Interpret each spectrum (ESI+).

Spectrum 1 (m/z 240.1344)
**very strong, > 70 %** 86.0602 [C4H8NO+],127.0867 [C6H11N2O+],240.1344 [C11H18N3O3+ (precursor)]
**strong, 30–70 %** 143.0817 [C6H11N2O2+ (C5H7NO lost)],171.0766 [C7H11N2O3+ (C4H7N lost)]
**medium, 10–30 %** 89.0598,98.0601 [C5H8NO+],126.0551 [C6H8NO2+],129.1024 [C6H13N2O+],195.1233,208.0583,223.1078 [C11H15N2O3+ (NH3 lost)]
**weak, ≤ 10 %** 84.0810 [C5H10N+],110.0712 [C5H8N3+],115.0870 [C5H11N2O+],123.0552 [C6H7N2O+],133.0859,141.0657 [C6H9N2O2+ (C5H9NO lost)],155.0818 [C7H11N2O2+ (C4H7NO lost)],181.0975 [C9H13N2O2+ (C2H5NO lost)],195.1109,222.1250 [C11H16N3O2+ (H2O lost)]
Identity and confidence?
The ion is C11H18N3O3+. Likely class: Carboxylic acids and derivatives. tR 0.5 min.

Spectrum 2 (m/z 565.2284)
**very strong, > 70 %** 358.1571,565.2289 [C32H32F3N2O4+ (precursor)]
**medium, 10–30 %** 316.1097,415.1243
**weak, ≤ 10 %** 373.0773 [C22H11F2N2O2+]
Best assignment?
Level 4: C32H31F3N2O4 | [M+H]+. tR 6.3 min.

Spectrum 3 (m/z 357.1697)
**very strong, > 70 %** 339.1593 [C21H23O4+ (H2O lost)]
**medium, 10–30 %** 296.1404 [C19H20O3+•],357.1687 [C21H25O5+ (precursor)]
**weak, ≤ 10 %** 175.0754 [C11H11O2+],268.1454,281.1173,299.1227,321.1484 [C21H21O3+ (2 H2O lost)]
Annotation?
The ion is C21H25O5+. tR 4.1 min.

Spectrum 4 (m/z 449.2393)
**very strong, > 70 %** 86.0602 [C4H8NO+],302.1707 [C13H24N3O5+]
**strong, 30–70 %** 120.0808 [C8H10N+],171.0765 [C7H11N2O3+],449.2413 [C22H33N4O6+ (precursor)]
**medium, 10–30 %** 86.0965 [C5H12N+],143.0816 [C6H11N2O2+],189.1232 [C8H17N2O3+],233.1283 [C13H17N2O2+],261.1238 [C14H17N2O3+]
**weak, ≤ 10 %** 116.0707 [C5H10NO2+],129.1027 [C6H13N2O+],132.1023 [C6H14NO2+],136.0764 [C8H10NO+],143.1175 [C7H15N2O+],173.0921 [C7H13N2O3+],189.0864,318.1459 [C16H20N3O4+]
Which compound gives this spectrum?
C22H33N4O6+; most likely C22H32N4O6 as [M+H]+. No structure assigned. Likely class: Carboxylic acids and derivatives. tR 2.3 min.

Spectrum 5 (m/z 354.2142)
**very strong, > 70 %** 129.1023 [C6H13N2O+]
**strong, 30–70 %** 127.0867 [C6H11N2O+],155.0815 [C7H11N2O2+]
**medium, 10–30 %** 226.1190 [C10H16N3O3+],283.1400 [C12H19N4O4+ (C4H9N lost)],354.2164 [C16H28N5O4+ (precursor)]
**weak, ≤ 10 %** 86.0602 [C4H8NO+],86.0964 [C5H12N+],110.0715 [C5H8N3+],115.0866 [C5H11N2O+],117.1023 [C5H13N2O+],141.1021 [C7H13N2O+],153.1027 [C8H13N2O+],169.0975 [C8H13N2O2+],198.1237 [C9H16N3O2+],200.1394 [C9H18N3O2+],208.1075 [C10H14N3O2+],209.0920 [C10H13N2O3+],211.1082 [C10H15N2O3+],228.1347 [C10H18N3O3+],255.1458 [C11H19N4O3+ (C5H9NO lost)],285.1554 [C12H21N4O4+ (C4H7N lost)]
Which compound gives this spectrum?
C16H28N5O4+; most likely C16H27N5O4 as [M+H]+. No structure assigned. tR 0.6 min.

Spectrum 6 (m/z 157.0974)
**very strong, > 70 %** 157.0973 [C7H13N2O2+ (precursor)]
**strong, 30–70 %** 129.1023 [C6H13N2O+ (CO lost)]
**medium, 10–30 %** 113.0710 [C5H9N2O+ (C2H4O lost)],139.0866 [C7H11N2O+ (H2O lost)]
**weak, ≤ 10 %** 83.0493 [C5H7O+ (C2H6N2O lost)],84.0810,86.0966,97.0397,97.0649,112.0758 [C6H10NO+ (CH3NO lost)],114.0551 [C5H8NO2+ (C2H5N lost)],115.0582
Identity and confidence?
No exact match. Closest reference: 5-aminopentanoate, NCCCCC(=O)O ([M+H-H2O]+ 100.0757), shifted by +57.0215 (+C2H3NO). Ion formula C7H13N2O2+. The formula is firmer than the structure. tR 0.6 min.

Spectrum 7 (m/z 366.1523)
**very strong, > 70 %** 366.1525 [C22H24NO2S+ (precursor)]
**medium, 10–30 %** 89.0598,195.1228,351.1291 [C21H21NO2S+•]
**weak, ≤ 10 %** 85.1013 [C6H13+],109.1008,133.0859,160.0757 [C10H10NO+],161.0835,174.0909 [C11H12NO+],204.0474 [C11H10NOS+],216.0479 [C12H10NOS+],290.1165 [C19H16NO2+ (C3H8S lost)],313.2543,322.0875,323.0958 [C19H17NO2S+•],324.1063 [C19H18NO2S+ (C3H6 lost)],332.1624,333.1731,349.2969,350.1206 [C21H20NO2S+ (CH4 lost)]
Annotation?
The ion is C22H24NO2S+. Another ion of the same compound would help confirm this. tR 5.4 min.

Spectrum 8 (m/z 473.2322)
**very strong, > 70 %** 323.1277 [C20H19O4+]
**strong, 30–70 %** 473.2324 [C30H33O5+ (precursor)]
**medium, 10–30 %** 177.0911 [C11H13O2+],295.1327 [C19H19O3+]
**weak, ≤ 10 %** 281.1167 [C18H17O3+],333.1492,376.2033
Annotation?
Best ion formula, uncertain: C30H33O5+. tR 5.6 min.

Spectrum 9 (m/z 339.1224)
**very strong, > 70 %** 339.1230 [C20H19O5+ (precursor)]
**medium, 10–30 %** 297.1117 [C18H17O4+ (C2H2O lost)],311.1274 [C19H19O4+ (CO lost)]
**weak, ≤ 10 %** 95.0852 [C7H11+],133.0648 [C9H9O+],145.1013 [C11H13+],171.1166 [C13H15+],198.0669,240.0784 [C15H12O3+•],241.0859 [C15H13O3+ (C5H6O2 lost)],251.0706 [C16H11O3+ (C4H8O2 lost)],268.1097,269.0804 [C16H13O4+ (C4H6O lost)],269.1170 [C17H17O3+ (C3H2O2 lost)],279.1017 [C18H15O3+ (C2H4O2 lost)],280.1092 [C18H16O3+•],282.0887,283.1328 [C18H19O3+ (C2O2 lost)],294.1247 [C19H18O3+•],296.1033 [C18H16O4+•],322.1191,324.0986
Which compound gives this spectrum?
The ion is C20H19O5+. tR 4.8 min.

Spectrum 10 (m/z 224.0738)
**very strong, > 70 %** 206.0636 [C11H12NOS+ (H2O lost)]
**medium, 10–30 %** 178.0323 [C9H8NOS+ (C2H6O lost)],224.0740 [C11H14NO2S+ (precursor)]
Identity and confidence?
C11H14NO2S+; most likely C11H13NO2S as [M+H]+. No structure assigned. tR 2.7 min.
Candidates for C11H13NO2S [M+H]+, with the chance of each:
O=C1CCC2(c3cccs3)OCCCN12 14%
other 86%

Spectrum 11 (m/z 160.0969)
**very strong, > 70 %** 114.0915 [C6H12NO+ (CH2O2 lost)]
**strong, 30–70 %** 86.0602 [C4H8NO+ (C3H6O2 lost)],113.9638,128.0707 [C6H10NO2+ (CH4O lost)]
**medium, 10–30 %** 90.9478,100.0475,100.0758 [C5H10NO+ (C2H4O2 lost)],101.0598 [C5H9O2+ (C2H5NO lost)],131.9744
**weak, ≤ 10 %** 99.0441 [C5H7O2+ (C2H7NO lost)],118.0864,141.9590,160.0967 [C7H14NO3+ (precursor)]
Annotation?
The ion is C7H14NO3+. tR 0.9 min.

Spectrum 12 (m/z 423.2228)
**very strong, > 70 %** 120.0809 [C8H10N+]
**strong, 30–70 %** 86.0966 [C5H12N+],207.1130 [C11H15N2O2+]
**medium, 10–30 %** 110.0711 [C5H8N3+],132.1021 [C6H14NO2+],143.1180 [C7H15N2O+],162.0917 [C10H12NO+],189.1233 [C8H17N2O3+],235.1067 [C12H15N2O3+]
**weak, ≤ 10 %** 86.0602 [C4H8NO+],88.0757 [C4H10NO+],104.0528,116.0707 [C5H10NO2+],129.1029 [C6H13N2O+],145.0609 [C5H9N2O3+],183.1486 [C10H19N2O+],213.1230 [C10H17N2O3+],217.0983 [C12H13N2O2+],274.1172 [C14H16N3O3+],276.1552 [C11H22N3O5+],286.1388 [C12H20N3O5+],405.2118 [C20H29N4O5+ (H2O lost)]
What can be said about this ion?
C20H31N4O6+; most likely C20H30N4O6 as [M+H]+. No structure assigned. tR 2.1 min.

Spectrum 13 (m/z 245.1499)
**very strong, > 70 %** 181.0972 [C9H13N2O2+ (C2H8O2 lost)]
**medium, 10–30 %** 125.0711 [C6H9N2O+],132.0656 [C5H10NO3+]
**weak, ≤ 10 %** 86.0966 [C5H12N+]
Identity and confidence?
C11H21N2O4+; most likely C11H20N2O4 as [M+H]+. No structure assigned. Likely class: Carboxylic acids and derivatives. tR 0.5 min.
Candidates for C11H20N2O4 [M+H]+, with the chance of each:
CC(C)CC(N)C(=O)N1CC(O)CC1C(=O)O 10%
isoleucyl-hydroxyproline, CCC(C)C(N)C(=O)N1CC(O)CC1C(=O)O 7%
other 83%

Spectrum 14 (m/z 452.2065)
**very strong, > 70 %** 291.1013 [C19H15O3+],309.1119 [C19H17O4+]
**strong, 30–70 %** 347.1282 [C22H19O4+],379.1544 [C23H23O5+ (C3H7NO lost)]
**weak, ≤ 10 %** 294.0889,332.1045,365.1382 [C22H21O5+ (C4H9NO lost)]
What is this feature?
Best ion formula, uncertain: C26H30NO6+. tR 5.1 min.
Candidates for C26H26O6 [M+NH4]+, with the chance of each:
Rocaglaol, COc1ccc(C23Oc4cc(OC)cc(OC)c4C2(O)C(O)CC3c2ccccc2)cc1 13%
other 87%

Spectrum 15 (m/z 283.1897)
**very strong, > 70 %** 247.1693 [C16H23O2+ (2 H2O lost)],265.1798 [C16H25O3+ (H2O lost)]
**strong, 30–70 %** 95.0492 [C6H7O+],99.0442 [C5H7O2+],133.1013 [C10H13+],229.1589 [C16H21O+ (3 H2O lost)],283.1899 [C16H27O4+ (precursor)]
**medium, 10–30 %** 81.0702 [C6H9+],93.0699 [C7H9+],95.0856 [C7H11+],109.0649 [C7H9O+],109.1013 [C8H13+],113.0597 [C6H9O2+],131.0855 [C10H11+],133.0651 [C9H9O+],135.0803 [C9H11O+],137.0596 [C8H9O2+],137.0965 [C9H13O+],139.1117 [C9H15O+],161.0961,163.1119 [C11H15O+],201.1638 [C15H21+ (CH6O4 lost)]
What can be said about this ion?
The ion is C16H27O4+. tR 3.0 min.

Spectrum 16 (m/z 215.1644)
**very strong, > 70 %** 161.1325 [C12H17+ (3 H2O lost)],179.1433 [C12H19O+ (2 H2O lost)]
**strong, 30–70 %** 81.0700 [C6H9+],85.0649 [C5H9O+],95.0856 [C7H11+],99.0807 [C6H11O+],121.1012 [C9H13+ (C3H10O3 lost)],137.1327 [C10H17+ (C2H6O3 lost)],197.1543 [C12H21O2+ (H2O lost)]
**medium, 10–30 %** 83.0857 [C6H11+],97.0648 [C6H9O+],105.0700 [C8H9+],107.0856 [C8H11+],109.1012 [C8H13+],115.0754 [C6H11O2+],119.0856 [C9H11+ (C3H12O3 lost)],123.0804,123.1170 [C9H15+ (C3H8O3 lost)],133.1011 [C10H13+ (C2H10O3 lost)],135.1171 [C10H15+ (C2H8O3 lost)],141.0912 [C8H13O2+ (C4H10O lost)],151.1482
Identity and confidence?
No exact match. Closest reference: 3-hydroxylauric acid, CCCCCCCCCC(O)CC(=O)O ([M+H]+ 217.1798), shifted by -2.0157 (-H2). That gives C12H22O3 ([M+H]+). Reads as two fewer hydrogens (one more ring or double bond). The link is tentative. tR 3.1 min.

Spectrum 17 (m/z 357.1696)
**very strong, > 70 %** 339.1594 [C21H23O4+ (H2O lost)]
**strong, 30–70 %** 133.0648 [C9H9O+]
**medium, 10–30 %** 171.1169 [C13H15+],297.1118 [C18H17O4+ (C3H8O lost)]
**weak, ≤ 10 %** 145.1012 [C11H13+],156.0935,269.0807 [C16H13O4+ (C5H12O lost)]
Annotation?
The ion is C21H25O5+. tR 4.6 min.

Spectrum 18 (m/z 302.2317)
**very strong, > 70 %** 189.1122 [C9H17O4+],203.1797 [C15H23+ (CH9NO4 lost)]
**strong, 30–70 %** 95.0856 [C7H11+],109.1013 [C8H13+],111.0805 [C7H11O+],121.1012 [C9H13+],125.0961 [C8H13O+],194.1903 [C13H24N+],221.1903 [C15H25O+ (CH7NO3 lost)],249.1848 [C16H25O2+ (2 H2O + NH3 lost)],267.1951 [C16H27O3+ (H2O + NH3 lost)]
**medium, 10–30 %** 81.0701 [C6H9+],83.0858 [C6H11+],97.1012 [C7H13+],107.0856 [C8H11+],123.1170 [C9H15+],133.1013 [C10H13+],147.1169 [C11H15+],171.1015 [C9H15O3+],175.1484 [C13H19+],193.1585 [C13H21O+],230.1673 [C16H22O+•]
What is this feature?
The ion is C16H32NO4+. tR 3.9 min.

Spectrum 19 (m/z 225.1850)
**very strong, > 70 %** 81.0701 [C6H9+],95.0856 [C7H11+]
**strong, 30–70 %** 85.0650 [C5H9O+],93.0699 [C7H9+],99.0442 [C5H7O2+],107.0856 [C8H11+],109.1012 [C8H13+],121.1011 [C9H13+],133.1013,149.1326 [C11H17+ (C3H8O2 lost)],161.1328 [C12H17+ (C2H8O2 lost)],189.1638 [C14H21+ (2 H2O lost)],207.1386,207.1748 [C14H23O+ (H2O lost)],225.1841 [C14H25O2+ (precursor)]
**medium, 10–30 %** 83.0857 [C6H11+],97.0648 [C6H9O+],111.0804 [C7H11O+],119.0860 [C9H11+],123.1167 [C9H15+],141.0911 [C8H13O2+ (C6H12 lost)],147.1168 [C11H15+ (C3H10O2 lost)]
Annotation?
The ion is C14H25O2+. tR 3.6 min.

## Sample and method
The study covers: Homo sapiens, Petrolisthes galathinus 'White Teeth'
Mass spectrometer: Q Exactive
Preparation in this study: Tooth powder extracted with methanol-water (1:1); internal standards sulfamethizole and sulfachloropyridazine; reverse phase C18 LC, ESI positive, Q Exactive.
Extract: methanol-water (1:1)
Method: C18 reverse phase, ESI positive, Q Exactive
Project: phase2 1000 teeth
